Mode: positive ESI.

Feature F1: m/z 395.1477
strong (>30%): 209.044 [C10H9O5+] 219.028 [C11H7O5+] 221.044 [C11H9O5+] 377.137 [C23H21O5+ loss of H2O] 395.147 [C23H23O6+ precursor]
medium (5-30%): 91.054 [C7H7+] 107.049 [C7H7O+] 133.065 [C9H9O+] 175.111 [C12H15O+] 191.034 [C10H7O4+] 203.034 [C11H7O4+] 237.038 [C11H9O6+] 245.044 [C13H9O5+] 273.039 [C14H9O6+] 297.075 [C17H13O5+ loss of C6H10O] 349.142 [C22H21O4+ loss of CH2O2] 363.122 [C22H19O5+ loss of CH4O] 367.153 [C22H23O5+ loss of CO]
Call: Composition C23H23O6+; not identified further. This ion alone may not settle the call. Retention time: 7.2 min.

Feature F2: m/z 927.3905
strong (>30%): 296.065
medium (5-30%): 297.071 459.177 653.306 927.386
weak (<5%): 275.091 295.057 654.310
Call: No annotation. Retention time: 7.6 min.

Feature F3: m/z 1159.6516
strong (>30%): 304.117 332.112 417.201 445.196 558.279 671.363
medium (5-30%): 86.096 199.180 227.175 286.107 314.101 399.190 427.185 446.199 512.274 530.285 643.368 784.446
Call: No confident match or formula. Retention time: 7.7 min.

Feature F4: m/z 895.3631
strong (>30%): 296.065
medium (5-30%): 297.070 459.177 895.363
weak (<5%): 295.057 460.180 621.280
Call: No confident match or formula. Retention time: 8.0 min.

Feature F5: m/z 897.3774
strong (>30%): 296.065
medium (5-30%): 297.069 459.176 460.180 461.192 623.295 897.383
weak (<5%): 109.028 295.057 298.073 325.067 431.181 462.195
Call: Not annotated. Retention time: 8.2 min.

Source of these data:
Species: Alternaria
Acquired on: Q Exactive
Extract: ethyl acetate
Material: fungal culture extract
Method: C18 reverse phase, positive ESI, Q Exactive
Time: 3 weeks
Project: Chemical and Genetic Fungal Diversity
